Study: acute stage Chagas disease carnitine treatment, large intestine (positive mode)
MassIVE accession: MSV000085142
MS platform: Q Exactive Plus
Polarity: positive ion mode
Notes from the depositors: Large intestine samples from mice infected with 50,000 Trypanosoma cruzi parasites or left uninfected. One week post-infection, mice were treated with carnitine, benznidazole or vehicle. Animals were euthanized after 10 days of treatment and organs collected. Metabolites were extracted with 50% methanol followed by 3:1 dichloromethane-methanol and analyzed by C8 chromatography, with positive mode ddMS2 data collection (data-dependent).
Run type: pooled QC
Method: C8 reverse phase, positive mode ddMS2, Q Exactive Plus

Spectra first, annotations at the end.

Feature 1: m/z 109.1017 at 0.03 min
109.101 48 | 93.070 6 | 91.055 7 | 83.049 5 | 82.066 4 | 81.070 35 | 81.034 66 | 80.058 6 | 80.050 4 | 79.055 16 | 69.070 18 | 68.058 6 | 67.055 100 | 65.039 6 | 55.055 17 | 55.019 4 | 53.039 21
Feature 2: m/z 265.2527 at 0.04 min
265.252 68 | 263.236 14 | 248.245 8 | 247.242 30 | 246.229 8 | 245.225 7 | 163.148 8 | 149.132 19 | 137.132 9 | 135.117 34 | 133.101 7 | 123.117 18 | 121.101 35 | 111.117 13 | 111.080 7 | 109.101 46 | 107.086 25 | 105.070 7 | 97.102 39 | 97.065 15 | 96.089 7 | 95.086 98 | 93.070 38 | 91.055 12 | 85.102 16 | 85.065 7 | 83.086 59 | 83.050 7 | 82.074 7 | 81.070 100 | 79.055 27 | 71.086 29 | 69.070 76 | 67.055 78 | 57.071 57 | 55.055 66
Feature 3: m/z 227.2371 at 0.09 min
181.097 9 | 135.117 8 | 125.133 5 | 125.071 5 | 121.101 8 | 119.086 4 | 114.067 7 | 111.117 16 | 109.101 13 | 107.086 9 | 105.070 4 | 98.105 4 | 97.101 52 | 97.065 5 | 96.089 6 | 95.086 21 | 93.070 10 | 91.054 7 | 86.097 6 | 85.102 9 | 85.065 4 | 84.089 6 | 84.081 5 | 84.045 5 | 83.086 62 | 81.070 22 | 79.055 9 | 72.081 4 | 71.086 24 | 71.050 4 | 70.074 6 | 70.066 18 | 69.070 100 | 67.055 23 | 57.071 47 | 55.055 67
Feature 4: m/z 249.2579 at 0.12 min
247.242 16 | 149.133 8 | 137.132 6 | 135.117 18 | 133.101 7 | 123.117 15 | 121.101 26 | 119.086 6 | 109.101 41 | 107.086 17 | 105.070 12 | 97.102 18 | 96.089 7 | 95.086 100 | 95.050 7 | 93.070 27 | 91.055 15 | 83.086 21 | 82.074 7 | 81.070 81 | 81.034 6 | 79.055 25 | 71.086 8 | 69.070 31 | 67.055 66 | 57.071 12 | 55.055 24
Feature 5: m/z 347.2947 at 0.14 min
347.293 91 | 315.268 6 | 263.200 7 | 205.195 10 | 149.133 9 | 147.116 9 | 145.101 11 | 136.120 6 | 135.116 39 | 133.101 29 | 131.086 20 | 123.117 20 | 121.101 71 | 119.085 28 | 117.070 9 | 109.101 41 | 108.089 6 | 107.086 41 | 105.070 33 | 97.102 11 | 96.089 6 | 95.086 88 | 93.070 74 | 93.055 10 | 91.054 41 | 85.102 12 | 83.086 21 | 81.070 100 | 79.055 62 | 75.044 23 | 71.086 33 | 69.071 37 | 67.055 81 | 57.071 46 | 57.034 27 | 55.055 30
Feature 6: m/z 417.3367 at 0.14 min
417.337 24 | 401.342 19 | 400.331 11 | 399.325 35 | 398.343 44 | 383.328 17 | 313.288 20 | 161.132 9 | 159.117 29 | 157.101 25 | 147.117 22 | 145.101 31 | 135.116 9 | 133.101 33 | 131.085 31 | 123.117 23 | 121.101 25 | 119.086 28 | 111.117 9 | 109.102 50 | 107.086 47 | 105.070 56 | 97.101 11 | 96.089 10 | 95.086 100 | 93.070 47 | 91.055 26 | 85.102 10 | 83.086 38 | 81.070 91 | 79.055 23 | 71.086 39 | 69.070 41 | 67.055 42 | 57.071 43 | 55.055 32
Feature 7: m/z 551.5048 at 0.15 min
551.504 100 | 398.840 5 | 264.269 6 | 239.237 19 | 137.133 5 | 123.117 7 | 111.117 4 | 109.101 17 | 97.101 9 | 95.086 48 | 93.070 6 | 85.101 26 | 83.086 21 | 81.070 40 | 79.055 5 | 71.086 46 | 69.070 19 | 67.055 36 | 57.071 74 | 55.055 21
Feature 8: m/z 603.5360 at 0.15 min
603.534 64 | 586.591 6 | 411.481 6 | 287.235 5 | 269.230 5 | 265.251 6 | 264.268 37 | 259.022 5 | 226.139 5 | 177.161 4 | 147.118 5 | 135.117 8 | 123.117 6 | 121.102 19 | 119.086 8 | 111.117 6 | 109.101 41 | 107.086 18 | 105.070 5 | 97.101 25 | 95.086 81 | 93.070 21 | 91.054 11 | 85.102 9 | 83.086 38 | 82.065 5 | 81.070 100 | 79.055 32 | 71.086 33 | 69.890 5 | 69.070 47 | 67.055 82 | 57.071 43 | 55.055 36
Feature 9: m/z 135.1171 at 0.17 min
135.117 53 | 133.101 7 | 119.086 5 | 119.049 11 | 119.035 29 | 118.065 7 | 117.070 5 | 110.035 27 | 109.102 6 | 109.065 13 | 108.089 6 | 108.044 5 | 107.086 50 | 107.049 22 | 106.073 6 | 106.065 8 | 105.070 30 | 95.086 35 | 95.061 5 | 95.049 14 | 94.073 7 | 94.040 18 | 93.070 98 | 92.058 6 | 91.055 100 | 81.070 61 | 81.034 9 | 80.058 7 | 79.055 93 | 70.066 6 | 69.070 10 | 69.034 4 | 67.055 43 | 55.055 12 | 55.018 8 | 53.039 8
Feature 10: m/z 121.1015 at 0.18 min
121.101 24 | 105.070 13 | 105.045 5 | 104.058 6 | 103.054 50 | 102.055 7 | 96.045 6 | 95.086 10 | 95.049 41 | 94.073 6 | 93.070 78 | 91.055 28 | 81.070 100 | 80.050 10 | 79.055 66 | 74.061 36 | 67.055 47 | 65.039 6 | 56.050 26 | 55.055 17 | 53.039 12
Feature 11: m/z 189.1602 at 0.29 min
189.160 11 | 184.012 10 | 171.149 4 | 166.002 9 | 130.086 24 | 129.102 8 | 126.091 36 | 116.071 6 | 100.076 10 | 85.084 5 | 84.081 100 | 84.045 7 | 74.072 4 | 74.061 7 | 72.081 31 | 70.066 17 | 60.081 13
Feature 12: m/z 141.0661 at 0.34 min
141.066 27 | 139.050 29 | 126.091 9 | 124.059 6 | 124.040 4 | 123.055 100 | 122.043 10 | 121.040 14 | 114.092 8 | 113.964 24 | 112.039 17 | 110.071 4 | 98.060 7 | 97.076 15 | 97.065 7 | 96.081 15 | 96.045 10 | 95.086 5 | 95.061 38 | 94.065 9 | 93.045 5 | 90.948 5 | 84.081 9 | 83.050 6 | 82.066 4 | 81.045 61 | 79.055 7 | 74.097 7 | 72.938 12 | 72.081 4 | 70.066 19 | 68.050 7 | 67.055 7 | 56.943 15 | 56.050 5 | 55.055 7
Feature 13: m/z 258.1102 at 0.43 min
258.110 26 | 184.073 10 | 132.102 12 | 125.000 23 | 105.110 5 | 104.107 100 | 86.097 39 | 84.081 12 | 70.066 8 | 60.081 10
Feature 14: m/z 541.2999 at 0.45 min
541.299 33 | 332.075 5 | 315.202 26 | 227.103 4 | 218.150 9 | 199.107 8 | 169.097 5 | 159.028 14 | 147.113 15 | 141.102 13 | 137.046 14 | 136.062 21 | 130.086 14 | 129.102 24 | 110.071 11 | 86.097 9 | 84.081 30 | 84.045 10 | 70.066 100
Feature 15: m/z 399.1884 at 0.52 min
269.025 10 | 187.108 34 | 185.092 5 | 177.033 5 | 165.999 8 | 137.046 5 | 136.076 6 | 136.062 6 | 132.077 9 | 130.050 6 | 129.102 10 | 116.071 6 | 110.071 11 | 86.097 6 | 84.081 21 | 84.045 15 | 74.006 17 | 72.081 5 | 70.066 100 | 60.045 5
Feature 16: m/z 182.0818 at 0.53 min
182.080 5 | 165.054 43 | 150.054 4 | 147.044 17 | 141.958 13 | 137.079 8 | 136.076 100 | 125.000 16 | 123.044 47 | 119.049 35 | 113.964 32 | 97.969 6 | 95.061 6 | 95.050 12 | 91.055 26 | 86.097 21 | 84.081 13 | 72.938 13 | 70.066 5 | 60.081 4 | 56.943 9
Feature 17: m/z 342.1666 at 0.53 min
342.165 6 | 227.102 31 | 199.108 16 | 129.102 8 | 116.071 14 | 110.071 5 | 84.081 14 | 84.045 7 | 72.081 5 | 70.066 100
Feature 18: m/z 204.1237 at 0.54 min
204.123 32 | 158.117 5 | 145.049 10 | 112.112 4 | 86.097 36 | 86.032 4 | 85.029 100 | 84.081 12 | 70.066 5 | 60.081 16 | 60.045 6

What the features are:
1 (109.1017): Composition C8H13+; not identified further.
Annotated peaks: 109.101 = C8H13+ (precursor) | 93.070 = C7H9+ | 81.070 = C6H9+ | 79.055 = C6H7+ | 69.070 = C5H9+ | 67.055 = C5H7+ | 65.039 = C5H5+ | 55.055 = C4H7+ | 53.039 = C4H5+
2 (265.2527): Composition C18H33O+; not identified further. Class: Fatty Acyls.
Annotated peaks: 265.252 = C18H33O+ (precursor) | 247.242 = C18H31+ | 163.148 = C12H19+ | 149.132 = C11H17+ | 137.132 = C10H17+ | 135.117 = C10H15+ | 133.101 = C10H13+ | 123.117 = C9H15+ | 121.101 = C9H13+ | 111.117 = C8H15+ | 111.080 = C7H11O+ | 109.101 = C8H13+ | 107.086 = C8H11+ | 105.070 = C8H9+ | 97.102 = C7H13+ | 97.065 = C6H9O+ | 95.086 = C7H11+ | 93.070 = C7H9+ | 91.055 = C7H7+ | 85.102 = C6H13+ | 85.065 = C5H9O+ | 83.086 = C6H11+ | 83.050 = C5H7O+ | 81.070 = C6H9+ | 79.055 = C6H7+ | 71.086 = C5H11+ | 69.070 = C5H9+ | 67.055 = C5H7+ | 57.071 = C4H9+ | 55.055 = C4H7+
3 (227.2371): Level 4: C15H30O | [M+H]+.
Annotated peaks: 125.133 = C9H17+ | 111.117 = C8H15+ | 109.101 = C8H13+ | 97.101 = C7H13+ | 95.086 = C7H11+ | 85.102 = C6H13+ | 85.065 = C5H9O+ | 83.086 = C6H11+ | 81.070 = C6H9+ | 71.086 = C5H11+ | 71.050 = C4H7O+ | 69.070 = C5H9+ | 67.055 = C5H7+ | 57.071 = C4H9+ | 55.055 = C4H7+
4 (249.2579): Composition C18H33+; not identified further. (p = 1.00).
Annotated peaks: 149.133 = C11H17+ | 137.132 = C10H17+ | 135.117 = C10H15+ | 123.117 = C9H15+ | 121.101 = C9H13+ | 109.101 = C8H13+ | 107.086 = C8H11+ | 97.102 = C7H13+ | 95.086 = C7H11+ | 93.070 = C7H9+ | 83.086 = C6H11+ | 81.070 = C6H9+ | 79.055 = C6H7+ | 71.086 = C5H11+ | 69.070 = C5H9+ | 67.055 = C5H7+ | 57.071 = C4H9+ | 55.055 = C4H7+
5 (347.2947): Composition C23H39O2+; not identified further. (p = 0.99).
Annotated peaks: 347.293 = C23H39O2+ (precursor) | 315.268 = C22H35O+ | 263.200 = C17H27O2+ | 205.195 = C15H25+ | 149.133 = C11H17+ | 145.101 = C11H13+ | 135.116 = C10H15+ | 133.101 = C10H13+ | 131.086 = C10H11+ | 123.117 = C9H15+ | 121.101 = C9H13+ | 119.085 = C9H11+ | 117.070 = C9H9+ | 109.101 = C8H13+ | 107.086 = C8H11+ | 105.070 = C8H9+ | 97.102 = C7H13+ | 95.086 = C7H11+ | 93.070 = C7H9+ | 91.054 = C7H7+ | 85.102 = C6H13+ | 83.086 = C6H11+ | 81.070 = C6H9+ | 79.055 = C6H7+ | 75.044 = C3H7O2+ | 71.086 = C5H11+ | 69.071 = C5H9+ | 67.055 = C5H7+ | 57.071 = C4H9+ | 57.034 = C3H5O+ | 55.055 = C4H7+
6 (417.3367): Composition C27H45O3+; not identified further. (p = 1.00).
Annotated peaks: 417.337 = C27H45O3+ (precursor) | 399.325 = C27H43O2+ | 313.288 = C23H37+ | 161.132 = C12H17+ | 159.117 = C12H15+ | 157.101 = C12H13+ | 147.117 = C11H15+ | 145.101 = C11H13+ | 135.116 = C10H15+ | 133.101 = C10H13+ | 131.085 = C10H11+ | 123.117 = C9H15+ | 121.101 = C9H13+ | 119.086 = C9H11+ | 111.117 = C8H15+ | 109.102 = C8H13+ | 107.086 = C8H11+ | 105.070 = C8H9+ | 97.101 = C7H13+ | 95.086 = C7H11+ | 93.070 = C7H9+ | 91.055 = C7H7+ | 85.102 = C6H13+ | 83.086 = C6H11+ | 81.070 = C6H9+ | 79.055 = C6H7+ | 71.086 = C5H11+ | 69.070 = C5H9+ | 67.055 = C5H7+ | 57.071 = C4H9+ | 55.055 = C4H7+
7 (551.5048): Composition C35H67O4+; not identified further. (p = 1.00).
Annotated peaks: 551.504 = C35H67O4+ (precursor) | 239.237 = C16H31O+ | 137.133 = C10H17+ | 123.117 = C9H15+ | 111.117 = C8H15+ | 109.101 = C8H13+ | 97.101 = C7H13+ | 95.086 = C7H11+ | 93.070 = C7H9+ | 85.101 = C6H13+ | 83.086 = C6H11+ | 81.070 = C6H9+ | 79.055 = C6H7+ | 71.086 = C5H11+ | 69.070 = C5H9+ | 67.055 = C5H7+ | 57.071 = C4H9+ | 55.055 = C4H7+
8 (603.5360): C39H71O4+; most likely C39H72O5 as [M+H-H2O]+. No structure assigned. (p = 0.92).
Annotated peaks: 603.534 = C39H71O4+ (precursor) | 147.118 = C11H15+ | 135.117 = C10H15+ | 123.117 = C9H15+ | 121.102 = C9H13+ | 119.086 = C9H11+ | 111.117 = C8H15+ | 109.101 = C8H13+ | 107.086 = C8H11+ | 105.070 = C8H9+ | 97.101 = C7H13+ | 95.086 = C7H11+ | 93.070 = C7H9+ | 91.054 = C7H7+ | 85.102 = C6H13+ | 83.086 = C6H11+ | 81.070 = C6H9+ | 79.055 = C6H7+ | 71.086 = C5H11+ | 69.070 = C5H9+ | 67.055 = C5H7+ | 57.071 = C4H9+ | 55.055 = C4H7+
9 (135.1171): Composition C10H15+; not identified further.
Annotated peaks: 135.117 = C10H15+ (precursor) | 119.086 = C9H11+ | 109.102 = C8H13+ | 107.086 = C8H11+ | 105.070 = C8H9+ | 95.086 = C7H11+ | 93.070 = C7H9+ | 91.055 = C7H7+ | 81.070 = C6H9+ | 79.055 = C6H7+ | 69.070 = C5H9+ | 67.055 = C5H7+ | 55.055 = C4H7+ | 53.039 = C4H5+
10 (121.1015): Composition C9H13+; not identified further. (p = 1.00).
Annotated peaks: 121.101 = C9H13+ (precursor) | 105.070 = C8H9+ | 95.086 = C7H11+ | 93.070 = C7H9+ | 91.055 = C7H7+ | 81.070 = C6H9+ | 79.055 = C6H7+ | 67.055 = C5H7+ | 65.039 = C5H5+ | 55.055 = C4H7+ | 53.039 = C4H5+
11 (189.1602): Composition C9H21N2O2+; not identified further. (p = 1.00).
Annotated peaks: 189.160 = C9H21N2O2+ (precursor) | 171.149 = C9H19N2O+ | 130.086 = C6H12NO2+ | 129.102 = C6H13N2O+ | 126.091 = C7H12NO+ | 116.071 = C5H10NO2+ | 100.076 = C5H10NO+ | 84.081 = C5H10N+ | 84.045 = C4H6NO+ | 74.061 = C3H8NO+ | 72.081 = C4H10N+ | 70.066 = C4H8N+ | 60.081 = C3H10N+
12 (141.0661): C6H9N2O2+; most likely C6H8N2O2 as [M+H]+. No structure assigned. (p = 0.90).
Annotated peaks: 141.066 = C6H9N2O2+ (precursor) | 124.040 = C6H6NO2+ | 123.055 = C6H7N2O+ | 112.039 = C5H6NO2+ | 98.060 = C5H8NO+ | 97.076 = C5H9N2+ | 96.045 = C5H6NO+ | 95.061 = C5H7N2+ | 93.045 = C5H5N2+ | 82.066 = C5H8N+ | 81.045 = C4H5N2+ | 70.066 = C4H8N+ | 68.050 = C4H6N+ | 67.055 = C5H7+ | 56.050 = C3H6N+ | 55.055 = C4H7+
Chance of each structure for C6H8N2O2 [M+H]+: imidazole propionate, O=C(O)CCc1c[nH]cn1, p=38% | 1-hydroxy-3-(1H-imidazol-4-yl)propan-2-one, O=C(CO)Cc1c[nH]cn1, p=3% | not listed, p=59%
13 (258.1102): Level 3: C8H20NO6P | [M+H]+ | Glycero-3-phosphocholine or isomer | C[N+](C)(C)CCOP(=O)([O-])OCC(O)CO.
Annotated peaks: 258.110 = C8H21NO6P+ (precursor) | 184.073 = C5H15NO4P+ | 125.000 = C2H6O4P+ | 104.107 = C5H14NO+ | 86.097 = C5H12N+ | 60.081 = C3H10N+
14 (541.2999): C24H41N6O8+; most likely C24H40N6O8 as [M+H]+. No structure assigned. Class: Polypeptides.
Annotated peaks: 541.299 = C24H41N6O8+ (precursor) | 315.202 = C14H27N4O4+ | 227.103 = C10H15N2O4+ | 218.150 = C9H20N3O3+ | 169.097 = C8H13N2O2+ | 159.028 = C4H5N3O4+• | 147.113 = C6H15N2O2+ | 141.102 = C7H13N2O+ | 136.062 = C5H6N5+ | 130.086 = C6H12NO2+ | 129.102 = C6H13N2O+ | 110.071 = C5H8N3+ | 86.097 = C5H12N+ | 84.081 = C5H10N+ | 84.045 = C4H6NO+ | 70.066 = C4H8N+
Chance of each structure for C24H40N6O8 [M+H]+: CC(NC(=O)C1CCCN1C(=O)C(CCC(=O)O)NC(=O)C1CCCN1)C(=O)NC(CCCCN)C(=O)O (in silico), p=22% | not listed, p=78%
15 (399.1884): C17H27N4O7+; most likely C17H26N4O7 as [M+H]+. No structure assigned.
Annotated peaks: 187.108 = C8H15N2O3+ | 185.092 = C8H13N2O3+ | 165.999 = C3H4NO7+ | 136.076 = C8H10NO+ | 132.077 = C4H10N3O2+ | 130.050 = C5H8NO3+ | 129.102 = C6H13N2O+ | 116.071 = C5H10NO2+ | 110.071 = C5H8N3+ | 86.097 = C5H12N+ | 84.081 = C5H10N+ | 84.045 = C4H6NO+ | 72.081 = C4H10N+ | 70.066 = C4H8N+ | 60.045 = C2H6NO+
16 (182.0818): [M+H]+ of C9H11NO3. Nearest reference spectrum Tyrosine, NC(Cc1ccc(O)cc1)C(=O)O; the fit is partial, so an isomer is as likely.
Annotated peaks: 182.080 = C9H12NO3+ (precursor) | 165.054 = C9H9O3+ | 147.044 = C9H7O2+ | 136.076 = C8H10NO+ | 123.044 = C7H7O2+ | 119.049 = C8H7O+ | 95.050 = C6H7O+ | 91.055 = C7H7+
17 (342.1666): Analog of Miridesap (O=C(O)C1CCCN1C(=O)CCCCC(=O)N1CCCC1C(=O)O); mass difference +0.9952, +N -CH. Formula C15H23N3O6, [M+H]+. The formula is firmer than the structure.
Annotated peaks: 342.165 = C15H24N3O6+ (precursor) | 227.102 = C10H15N2O4+ | 199.108 = C9H15N2O3+ | 116.071 = C5H10NO2+ | 84.045 = C4H6NO+ | 70.066 = C4H8N+
18 (204.1237): C9H17NO4, [M+H]+: Acetylcarnitine or an isomer (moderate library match). CC(=O)OC(CC(=O)[O-])C[N+](C)(C)C.
Annotated peaks: 204.123 = C9H18NO4+ (precursor) | 145.049 = C6H9O4+ | 85.029 = C4H5O2+ | 84.081 = C5H10N+ | 60.081 = C3H10N+
